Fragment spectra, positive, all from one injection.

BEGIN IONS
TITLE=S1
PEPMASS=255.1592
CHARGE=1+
255.159 13 C14H23O4+ precursor
237.149 2
195.138 100 C12H19O2+
193.159 3
191.143 3
175.148 2
167.143 7 C11H19O+
153.091 2
151.148 10 C11H19+
151.112 2
149.133 11 C11H17+
139.075 12 C8H11O2+
137.096 5 C9H13O+
135.117 1
135.080 3
125.096 4
123.117 2
111.081 2
109.101 16 C8H13+
107.086 2
95.086 4 C7H11+
57.070 5 C4H9+
END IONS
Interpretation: Ion formula C14H23O4+; adduct and structure open. Estimated probability 0.99. RT = 607 s

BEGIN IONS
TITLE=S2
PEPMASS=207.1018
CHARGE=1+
207.102 100 C12H15O3+ precursor
192.078 2
175.076 38 C11H11O2+
174.067 1
165.991 1
160.052 1
157.077 1
157.065 1 C11H9O+
147.081 24 C10H11O+
146.073 1
143.049 8 C10H7O+
143.037 1
133.974 1
132.057 1
129.070 4 C10H9+
120.081 1
119.086 7 C9H11+
117.070 1 C9H9+
115.964 5
115.054 11 C9H7+
107.049 3
91.054 4 C7H7+
END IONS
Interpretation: Level 3: related to the [M+H-H2O]+ ion of Sinapyl alcohol, COc1cc(C=CCO)cc(OC)c1O, with +CH2 (+14.0157 Da). 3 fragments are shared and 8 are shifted. Ion formula C12H15O3+. Suggests one more CH2 (methylated form or homolog). The formula is firmer than the structure. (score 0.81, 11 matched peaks). RT = 614 s

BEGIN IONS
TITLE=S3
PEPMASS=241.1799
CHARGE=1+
223.169 18 C14H23O2+
181.159 41 C12H21O+
163.148 100 C12H19+
137.132 20 C10H17+
135.117 14 C10H15+
123.117 10 C9H15+
121.101 49 C9H13+
116.986 12
109.101 13 C8H13+
107.086 37 C8H11+
98.976 19
97.102 16 C7H13+
95.086 34 C7H11+
93.070 47 C7H9+
83.086 17 C6H11+
83.050 12 C5H7O+
81.070 53 C6H9+
79.055 38 C6H7+
69.070 10 C5H9+
67.055 26 C5H7+
57.071 11 C4H9+
55.055 13 C4H7+
END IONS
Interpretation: Ion formula C14H25O3+; adduct and structure open. Estimated probability 0.97. RT = 618 s

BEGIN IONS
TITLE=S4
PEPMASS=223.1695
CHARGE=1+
223.169 66 C14H23O2+ precursor
205.159 33 C14H21O+
187.148 25 C14H19+
177.165 13 C13H21+
163.148 100 C12H19+
161.133 12 C12H17+
153.091 11 C9H13O2+
149.096 16 C10H13O+
139.076 12 C8H11O2+
135.117 12 C10H15+
135.081 15 C9H11O+
131.086 14
121.101 44 C9H13+
121.065 14 C8H9O+
109.101 21 C8H13+
107.086 54 C8H11+
95.086 37 C7H11+
93.070 69 C7H9+
81.070 43 C6H9+
79.055 38 C6H7+
67.055 21 C5H7+
55.055 12 C4H7+
END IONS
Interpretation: Ion formula C14H23O2+; adduct and structure open. Estimated probability 1.00. Co-elutes with S3, which gives this ion as a fragment: possibly formed in the source. RT = 619 s

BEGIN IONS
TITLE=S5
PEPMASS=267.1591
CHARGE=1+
267.160 100 C15H23O4+ precursor
249.148 5 C15H21O3+
226.182 2
179.071 3 C10H11O3+
153.055 14 C8H9O3+
151.112 2 C10H15O+
137.060 2 C8H9O2+
133.101 3 C10H13+
127.112 3 C8H15O+
123.117 21 C9H15+
123.080 3 C8H11O+
113.096 2 C7H13O+
111.080 2 C7H11O+
109.102 6 C8H13+
95.086 4 C7H11+
91.054 2 C7H7+
83.086 2 C6H11+
81.070 13 C6H9+
69.070 3 C5H9+
67.055 6 C5H7+
57.034 7 C3H5O+
56.021 2
END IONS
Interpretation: Ion formula C15H23O4+; adduct and structure open. Estimated probability 1.00. RT = 623 s

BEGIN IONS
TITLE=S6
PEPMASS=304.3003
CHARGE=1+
304.300 100 C21H38N+ precursor
212.238 20 C14H30N+
203.976 1
166.899 1
154.151 1
113.060 1
91.054 37 C7H7+
88.894 1
65.043 1
58.066 11 C3H8N+
57.029 1
END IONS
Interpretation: Ion formula C21H38N+; adduct and structure open. Likely class: Benzene and substituted derivatives. Estimated probability 1.00. RT = 624 s

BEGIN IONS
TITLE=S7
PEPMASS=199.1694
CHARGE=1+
181.159 35 C12H21O+
175.985 50
163.148 100 C12H19+
157.975 31
135.117 14 C10H15+
125.096 18 C8H13O+
123.117 14 C9H15+
121.101 47 C9H13+
116.972 27
111.081 24 C7H11O+
107.086 54 C8H11+
97.101 54 C7H13+
97.065 26 C6H9O+
95.086 31 C7H11+
93.070 26 C7H9+
83.086 74 C6H11+
81.070 55 C6H9+
71.086 20 C5H11+
69.070 47 C5H9+
67.055 17 C5H7+
57.070 33 C4H9+
55.055 45 C4H7+
END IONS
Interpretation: Ion formula C12H23O2+; adduct and structure open. Estimated probability 1.00. RT = 626 s.
Ranked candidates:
- 5-Dodecanolide, CCCCCCCC1CCCC(=O)O1 as [M+H]+: 9%
- 3-hydroxylauric acid, CCCCCCCCCC(O)CC(=O)O as [M+H-H2O]+: 6%
- 12-Hydroxy lauric acid, O=C(O)CCCCCCCCCCCO as [M+H-H2O]+: 4%
- none of these: 81%

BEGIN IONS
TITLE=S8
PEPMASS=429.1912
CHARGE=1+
149.060 6 C9H9O2+
147.065 16 C6H11O4+
135.081 9 C9H11O+
133.065 28 C9H9O+
129.055 6 C6H9O3+
119.086 100 C9H11+
111.044 5 C6H7O2+
107.086 5 C8H11+
105.070 2
99.044 1
93.070 2
91.054 1
91.039 1
85.029 4
83.049 6 C5H7O+
81.034 3
71.050 1
69.034 25 C4H5O+
61.029 2
57.034 2
END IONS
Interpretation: Ion formula C24H29O7+; adduct and structure open. Estimated probability 0.94. RT = 631 s

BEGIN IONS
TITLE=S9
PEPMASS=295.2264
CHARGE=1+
295.227 31 C18H31O3+ precursor
277.216 100 C18H29O2+
259.206 44 C18H27O+
241.196 29 C18H25+
163.112 20 C11H15O+
161.133 19 C12H17+
159.117 18 C12H15+
145.101 68 C11H13+
135.117 21 C10H15+
133.101 17 C10H13+
121.101 27 C9H13+
109.101 21 C8H13+
107.086 23 C8H11+
105.070 15 C8H9+
99.081 26 C6H11O+
95.085 27 C7H11+
93.070 22 C7H9+
83.086 16 C6H11+
81.070 27 C6H9+
71.086 31 C5H11+
69.070 13 C5H9+
67.055 17 C5H7+
END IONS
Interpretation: Ion formula C18H31O3+; adduct and structure open. Estimated probability 1.00. RT = 635 s

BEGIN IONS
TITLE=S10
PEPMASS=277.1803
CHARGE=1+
277.181 100 C17H25O3+ precursor
235.170 19 C15H23O2+
199.148 23 C15H19+
185.133 19 C14H17+
161.133 48 C12H17+
153.055 63 C8H9O3+
147.117 20 C11H15+
141.055 23 C7H9O3+
135.117 42 C10H15+
133.101 27 C10H13+
125.023 29 C6H5O3+
121.101 37 C9H13+
119.086 34 C9H11+
109.101 22 C8H13+
107.086 36 C8H11+
105.070 21 C8H9+
95.086 92 C7H11+
93.070 49 C7H9+
81.070 80 C6H9+
79.054 28 C6H7+
69.070 19 C5H9+
67.055 52 C5H7+
END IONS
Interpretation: Ion formula C17H25O3+; adduct and structure open. Estimated probability 1.00. RT = 644 s

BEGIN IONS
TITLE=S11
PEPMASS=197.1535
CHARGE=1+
173.984 3
169.159 100 C11H21O+
161.133 3
155.974 10
150.969 3
133.101 2
132.958 3
127.112 8 C8H15O+
123.116 3
121.101 2
119.085 3
111.984 4
109.101 17 C8H13+
95.086 26 C7H11+
85.065 3
83.086 5 C6H11+
81.070 13 C6H9+
71.049 30 C4H7O+
69.070 5 C5H9+
67.055 10 C5H7+
57.070 32 C4H9+
55.055 4
END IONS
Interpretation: Ion formula C12H21O2+; adduct and structure open. Estimated probability 1.00. RT = 656 s

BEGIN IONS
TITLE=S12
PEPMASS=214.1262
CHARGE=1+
214.126 52 C11H20NOS+ precursor
172.977 1
149.961 1
102.001 100 C3H4NOS+
91.054 3
71.086 18 C5H11+ (piece *CCCCC)
57.070 21 C4H9+ (piece *CCCC)
END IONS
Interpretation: Octhilinone, CCCCCCCCn1sccc1=O; C11H19NOS, [M+H]+. No standard was run. Estimated probability 0.97. RT = 660 s.
Ranked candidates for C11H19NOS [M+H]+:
- Octhilinone, CCCCCCCCn1sccc1=O: 97%
- none of these: 3%

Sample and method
Source given for the study: 818|Bacteroides thetaiotaomicron
Instrument: Q Exactive
Study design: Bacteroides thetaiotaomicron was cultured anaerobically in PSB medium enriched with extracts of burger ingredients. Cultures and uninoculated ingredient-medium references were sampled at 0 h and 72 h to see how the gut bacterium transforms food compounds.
This injection: extract: C18 SPE, methanol-water (1:1); treatment: Fries extract; method: C18 reverse phase, positive mode, Q Exactive; time: 72 h; medium: PSB
Project: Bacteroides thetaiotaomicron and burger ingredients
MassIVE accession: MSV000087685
